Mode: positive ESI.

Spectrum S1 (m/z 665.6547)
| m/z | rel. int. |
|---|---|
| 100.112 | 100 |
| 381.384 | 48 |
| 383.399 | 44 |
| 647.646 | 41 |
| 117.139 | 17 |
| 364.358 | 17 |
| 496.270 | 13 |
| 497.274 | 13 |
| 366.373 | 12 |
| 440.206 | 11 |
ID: Ion C42H85N2O3+, likely [M+H]+ of C42H84N2O3; structure open. Class: Fatty Acyls. Retention 674 s.
Candidates for C42H84N2O3 [M+H]+, with the chance of each: 12% CCCCCCCCCCCCCCCCCC(=O)NCCCCCCNC(=O)CCCCCCCCCCC(O)CCCCCC (in silico) | 4% CCCCCCCCCCCCCCCCCC(=O)NCCCCCCNC(=O)CC(O)CCCCCCCCCCCCCCC (in silico) | 84% something else
Fragment ions: 100.112 C6H14N+ | 117.139 C6H17N2+ | 364.358 C24H46NO+ | 366.373 C24H48NO+ | 381.384 C24H49N2O+ | 383.399 C24H51N2O+ | 647.646 C42H83N2O2+ (loss of H2O)

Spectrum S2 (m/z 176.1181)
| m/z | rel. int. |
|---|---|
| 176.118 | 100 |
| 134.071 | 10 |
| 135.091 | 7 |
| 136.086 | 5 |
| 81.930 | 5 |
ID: The ion is C10H14N3+. Retention 723 s.
Fragment ions: 134.071 C7H8N3+ (loss of C3H6) | 135.091 C8H11N2+ (loss of C2H3N) | 136.086 C7H10N3+ (loss of C3H4) | 176.118 C10H14N3+ (precursor)

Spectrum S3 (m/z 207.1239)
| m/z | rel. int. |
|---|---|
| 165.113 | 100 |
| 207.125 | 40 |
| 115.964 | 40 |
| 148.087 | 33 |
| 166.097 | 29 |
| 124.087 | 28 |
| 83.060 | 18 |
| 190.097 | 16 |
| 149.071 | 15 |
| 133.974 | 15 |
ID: The ion is C10H15N4O+. Retention 629 s.
Fragment ions: 83.060 C4H7N2+ | 124.087 C6H10N3+ (loss of C4H5NO) | 148.087 C8H10N3+ (loss of C2H5NO) | 149.071 C8H9N2O+ (loss of C2H6N2) | 165.113 C8H13N4+ (loss of C2H2O) | 166.097 C8H12N3O+ (loss of C2H3N) | 190.097 C10H12N3O+ (loss of NH3) | 207.125 C10H15N4O+ (precursor)

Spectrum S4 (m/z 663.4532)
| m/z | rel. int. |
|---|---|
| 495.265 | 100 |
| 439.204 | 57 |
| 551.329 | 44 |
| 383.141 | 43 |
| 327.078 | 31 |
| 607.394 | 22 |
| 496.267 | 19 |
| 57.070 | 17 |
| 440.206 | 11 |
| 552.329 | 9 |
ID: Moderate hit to Tris(2,4-di-tert-butylphenyl)phosphate, C(C)(C)(C)c1cc(C(C)(C)C)ccc1OP(=O)(Oc1ccc(C(C)(C)C)cc1C(C)(C)C)Oc1ccc(C(C)(C)C)cc1C(C)(C)C; C42H63O4P as [M+H]+. The formula is firmer than the structure. Retention 673 s.
Fragment ions: 327.078 C18H16O4P+ | 383.141 C22H24O4P+ | 439.204 C26H32O4P+ | 495.265 C30H40O4P+ | 551.329 C34H48O4P+ | 607.394 C38H56O4P+ (loss of C4H8)

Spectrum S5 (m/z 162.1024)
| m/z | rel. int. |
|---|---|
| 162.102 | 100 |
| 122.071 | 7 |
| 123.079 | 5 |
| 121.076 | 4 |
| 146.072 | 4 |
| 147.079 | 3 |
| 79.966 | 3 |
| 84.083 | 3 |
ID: The ion is C9H12N3+. Retention 643 s.
Fragment ions: 121.076 C7H9N2+ (loss of C2H3N) | 122.071 C6H8N3+ (loss of C3H4) | 123.079 C6H9N3+• | 146.072 C8H8N3+ (loss of CH4) | 147.079 C8H9N3+• | 162.102 C9H12N3+ (precursor)

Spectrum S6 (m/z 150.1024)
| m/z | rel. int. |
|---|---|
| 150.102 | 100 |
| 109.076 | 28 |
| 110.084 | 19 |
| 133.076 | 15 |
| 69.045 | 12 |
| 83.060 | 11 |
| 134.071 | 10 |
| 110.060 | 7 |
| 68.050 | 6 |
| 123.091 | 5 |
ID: The ion is C8H12N3+. Retention 622 s.
Fragment ions: 68.050 C4H6N+ (loss of C4H6N2) | 69.045 C3H5N2+ (loss of C5H7N) | 83.060 C4H7N2+ (loss of C4H5N) | 109.076 C6H9N2+ (loss of C2H3N) | 123.091 C7H11N2+ (loss of HCN) | 133.076 C8H9N2+ (loss of NH3) | 134.071 C7H8N3+ (loss of CH4) | 150.102 C8H12N3+ (precursor)

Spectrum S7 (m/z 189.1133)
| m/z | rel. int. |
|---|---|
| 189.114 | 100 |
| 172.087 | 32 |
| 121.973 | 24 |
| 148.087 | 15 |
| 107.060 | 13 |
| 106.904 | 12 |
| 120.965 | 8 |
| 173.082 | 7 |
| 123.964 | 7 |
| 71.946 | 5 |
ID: The ion is C10H13N4+. Retention 737 s.
Fragment ions: 107.060 C6H7N2+ (loss of C4H6N2) | 148.087 C8H10N3+ (loss of C2H3N) | 172.087 C10H10N3+ (loss of NH3) | 173.082 C9H9N4+ (loss of CH4) | 189.114 C10H13N4+ (precursor)

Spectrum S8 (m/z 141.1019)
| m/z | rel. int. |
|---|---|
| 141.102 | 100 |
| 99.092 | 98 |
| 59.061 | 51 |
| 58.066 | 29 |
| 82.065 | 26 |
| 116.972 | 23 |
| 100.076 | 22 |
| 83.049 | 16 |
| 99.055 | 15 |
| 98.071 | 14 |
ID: Ion C7H13N2O+, likely [M+H]+ of C7H12N2O; structure open. Retention 761 s.
Candidates for C7H12N2O [M+H]+, with the chance of each: 13% 4-ethyl-2-methyl-4,5-dihydro-1H-pyrimidin-6-one, CCC1CC(=O)NC(C)=N1 | 87% something else
Fragment ions: 58.066 C3H8N+ (loss of C4H5NO) | 59.061 C2H7N2+ (loss of C5H6O) | 82.065 C5H8N+ (loss of C2H5NO) | 83.049 C5H7O+ (loss of C2H6N2) | 99.055 C4H7N2O+ (loss of C3H6) | 99.092 C5H11N2+ (loss of C2H2O) | 100.076 C5H10NO+ (loss of C2H3N) | 141.102 C7H13N2O+ (precursor)

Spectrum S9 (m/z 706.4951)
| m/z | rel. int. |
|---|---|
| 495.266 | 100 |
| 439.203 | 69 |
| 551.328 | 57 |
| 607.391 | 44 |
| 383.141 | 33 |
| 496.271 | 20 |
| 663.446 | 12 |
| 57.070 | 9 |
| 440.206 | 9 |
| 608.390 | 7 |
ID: Unassigned. Retention 672 s.

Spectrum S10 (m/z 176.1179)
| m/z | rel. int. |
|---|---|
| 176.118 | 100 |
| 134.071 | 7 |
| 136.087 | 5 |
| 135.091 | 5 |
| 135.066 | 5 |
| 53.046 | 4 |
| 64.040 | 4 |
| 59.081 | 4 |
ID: The ion is C10H14N3+. Retention 753 s.
Fragment ions: 134.071 C7H8N3+ (loss of C3H6) | 135.091 C8H11N2+ (loss of C2H3N) | 136.087 C7H10N3+ (loss of C3H4) | 176.118 C10H14N3+ (precursor)

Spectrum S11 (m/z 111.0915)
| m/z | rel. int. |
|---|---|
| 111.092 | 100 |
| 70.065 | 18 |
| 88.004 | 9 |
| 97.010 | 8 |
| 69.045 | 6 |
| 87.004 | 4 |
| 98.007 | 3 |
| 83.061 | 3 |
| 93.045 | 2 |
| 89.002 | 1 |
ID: The ion is C6H11N2+. Retention 643 s.
Fragment ions: 69.045 C3H5N2+ (loss of C3H6) | 70.065 C4H8N+ (loss of C2H3N) | 83.061 C4H7N2+ (loss of C2H4) | 111.092 C6H11N2+ (precursor)

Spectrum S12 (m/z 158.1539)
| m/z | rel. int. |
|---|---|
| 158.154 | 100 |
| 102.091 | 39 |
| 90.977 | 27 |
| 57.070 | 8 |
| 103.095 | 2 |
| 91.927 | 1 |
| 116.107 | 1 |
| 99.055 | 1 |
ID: Ion C9H20NO+, likely [M+H]+ of C9H19NO; structure open. Retention 648 s.
Candidates for C9H19NO [M+H]+, with the chance of each: 4% 3-methyl-N-(2-methylpropyl)butanamide, CC(C)CNC(=O)CC(C)C | 4% N,N-dibutylformamide, CCCCN(C=O)CCCC | 4% N-(2-methylpropyl)pentanamide, CCCCC(=O)NCC(C)C | 88% something else
Fragment ions: 57.070 C4H9+ | 102.091 C5H12NO+ (loss of C4H8) | 158.154 C9H20NO+ (precursor)

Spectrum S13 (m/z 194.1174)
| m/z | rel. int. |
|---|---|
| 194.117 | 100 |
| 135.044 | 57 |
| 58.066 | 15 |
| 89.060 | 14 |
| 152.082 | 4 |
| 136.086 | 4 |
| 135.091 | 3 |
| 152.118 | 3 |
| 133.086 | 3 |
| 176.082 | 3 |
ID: The ion is C11H16NO2+. Retention 624 s.
Candidates for C11H16NO2 [M]+, with the chance of each: 34% (4-carboxyphenyl)methyl-trimethylazanium, C[N+](C)(C)Cc1ccc(C(=O)O)cc1 | 66% something else
Fragment ions: 58.066 C3H8N+ | 135.044 C8H7O2+ (loss of C3H9N) | 194.117 C11H16NO2+ (precursor)

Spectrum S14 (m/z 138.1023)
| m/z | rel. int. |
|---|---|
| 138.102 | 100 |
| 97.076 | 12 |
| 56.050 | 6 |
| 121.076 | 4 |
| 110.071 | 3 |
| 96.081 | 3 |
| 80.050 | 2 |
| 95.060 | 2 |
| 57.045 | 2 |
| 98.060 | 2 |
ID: The ion is C7H12N3+. Retention 761 s.
Fragment ions: 56.050 C3H6N+ (loss of C4H6N2) | 57.045 C2H5N2+ (loss of C5H7N) | 80.050 C5H6N+ (loss of C2H6N2) | 95.060 C5H7N2+ (loss of C2H5N) | 96.081 C6H10N+ (loss of CH2N2) | 97.076 C5H9N2+ (loss of C2H3N) | 110.071 C5H8N3+ (loss of C2H4) | 121.076 C7H9N2+ (loss of NH3) | 138.102 C7H12N3+ (precursor)

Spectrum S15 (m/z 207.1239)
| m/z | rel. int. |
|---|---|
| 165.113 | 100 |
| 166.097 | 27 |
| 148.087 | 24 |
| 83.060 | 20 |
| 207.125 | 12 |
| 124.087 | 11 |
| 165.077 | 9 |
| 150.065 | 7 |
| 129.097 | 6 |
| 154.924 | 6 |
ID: The ion is C10H15N4O+. Retention 660 s.
Fragment ions: 83.060 C4H7N2+ | 124.087 C6H10N3+ (loss of C4H5NO) | 148.087 C8H10N3+ (loss of C2H5NO) | 165.077 C7H9N4O+ (loss of C3H6) | 165.113 C8H13N4+ (loss of C2H2O) | 166.097 C8H12N3O+ (loss of C2H3N) | 207.125 C10H15N4O+ (precursor)

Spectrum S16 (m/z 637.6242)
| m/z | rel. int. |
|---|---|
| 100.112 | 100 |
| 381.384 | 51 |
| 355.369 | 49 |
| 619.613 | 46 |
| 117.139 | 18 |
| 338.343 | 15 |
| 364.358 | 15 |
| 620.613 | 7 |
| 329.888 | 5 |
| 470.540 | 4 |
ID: Ion C40H81N2O3+, likely [M+H]+ of C40H80N2O3; structure open. Class: Fatty Acyls. Retention 641 s.
Fragment ions: 100.112 C6H14N+ | 117.139 C6H17N2+ | 338.343 C22H44NO+ | 355.369 C22H47N2O+ | 364.358 C24H46NO+ | 381.384 C24H49N2O+ | 619.613 C40H79N2O2+ (loss of H2O)

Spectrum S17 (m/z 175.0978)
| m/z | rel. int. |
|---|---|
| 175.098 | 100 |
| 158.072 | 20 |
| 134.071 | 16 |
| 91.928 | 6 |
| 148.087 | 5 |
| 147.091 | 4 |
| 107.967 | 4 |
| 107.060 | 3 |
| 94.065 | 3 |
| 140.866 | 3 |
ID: The ion is C9H11N4+. Retention 632 s.
Fragment ions: 94.065 C6H8N+ (loss of C3H3N3) | 107.060 C6H7N2+ (loss of C3H4N2) | 134.071 C7H8N3+ (loss of C2H3N) | 148.087 C8H10N3+ (loss of HCN) | 158.072 C9H8N3+ (loss of NH3) | 175.098 C9H11N4+ (precursor)

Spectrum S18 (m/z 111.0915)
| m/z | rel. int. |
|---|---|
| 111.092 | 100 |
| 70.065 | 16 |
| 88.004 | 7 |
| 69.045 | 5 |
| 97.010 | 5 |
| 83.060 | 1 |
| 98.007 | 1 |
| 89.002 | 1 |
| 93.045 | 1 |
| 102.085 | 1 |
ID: The ion is C6H11N2+. Retention 728 s.
Fragment ions: 69.045 C3H5N2+ (loss of C3H6) | 70.065 C4H8N+ (loss of C2H3N) | 83.060 C4H7N2+ (loss of C2H4) | 111.092 C6H11N2+ (precursor)

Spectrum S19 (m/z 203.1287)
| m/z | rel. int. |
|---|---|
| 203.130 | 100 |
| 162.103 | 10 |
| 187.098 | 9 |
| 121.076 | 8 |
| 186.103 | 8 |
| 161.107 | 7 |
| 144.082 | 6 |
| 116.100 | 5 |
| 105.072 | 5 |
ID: The ion is C11H15N4+. Retention 760 s.
Fragment ions: 121.076 C7H9N2+ (loss of C4H6N2) | 161.107 C10H13N2+ (loss of CH2N2) | 162.103 C9H12N3+ (loss of C2H3N) | 186.103 C11H12N3+ (loss of NH3) | 187.098 C10H11N4+ (loss of CH4) | 203.130 C11H15N4+ (precursor)

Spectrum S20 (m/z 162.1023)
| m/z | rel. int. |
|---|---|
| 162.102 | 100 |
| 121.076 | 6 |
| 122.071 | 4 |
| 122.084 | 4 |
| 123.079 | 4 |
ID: The ion is C9H12N3+. Retention 712 s.
Fragment ions: 121.076 C7H9N2+ (loss of C2H3N) | 122.071 C6H8N3+ (loss of C3H4) | 122.084 C7H10N2+• | 123.079 C6H9N3+• | 162.102 C9H12N3+ (precursor)

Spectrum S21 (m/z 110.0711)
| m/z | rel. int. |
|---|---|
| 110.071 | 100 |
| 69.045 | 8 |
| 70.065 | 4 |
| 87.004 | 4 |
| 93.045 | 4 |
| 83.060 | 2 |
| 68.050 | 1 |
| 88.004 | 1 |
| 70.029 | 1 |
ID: The ion is C5H8N3+. Retention 764 s.
Fragment ions: 68.050 C4H6N+ (loss of CH2N2) | 69.045 C3H5N2+ (loss of C2H3N) | 70.065 C4H8N+ (loss of CN2) | 83.060 C4H7N2+ (loss of HCN) | 93.045 C5H5N2+ (loss of NH3) | 110.071 C5H8N3+ (precursor)

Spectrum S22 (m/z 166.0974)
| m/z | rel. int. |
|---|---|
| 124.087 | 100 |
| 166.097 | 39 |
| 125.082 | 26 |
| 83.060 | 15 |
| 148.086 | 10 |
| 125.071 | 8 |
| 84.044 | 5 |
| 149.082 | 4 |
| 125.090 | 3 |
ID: Ion C8H12N3O+, likely [M+H]+ of C8H11N3O; structure open. Retention 724 s.
Candidates for C8H11N3O [M+H]+, with the chance of each: 9% N-(2,5-dimethylpyrimidin-4-yl)acetamide, CC(=O)Nc1nc(C)ncc1C (in silico) | 4% CC(=O)Nc1cnc(C)nc1C (in silico) | 4% CC(=O)Nc1nc(C)cnc1C (in silico) | 83% something else
Fragment ions: 83.060 C4H7N2+ (loss of C4H5NO) | 84.044 C4H6NO+ (loss of C4H6N2) | 124.087 C6H10N3+ (loss of C2H2O) | 125.071 C6H9N2O+ (loss of C2H3N) | 148.086 C8H10N3+ (loss of H2O) | 166.097 C8H12N3O+ (precursor)

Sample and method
MS platform: Q Exactive
Method: Kinetex 1.3 um C18
Run type: blank
Title: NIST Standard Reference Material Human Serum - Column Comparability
Keywords: GNPS, NIST, Serum, Chromatography
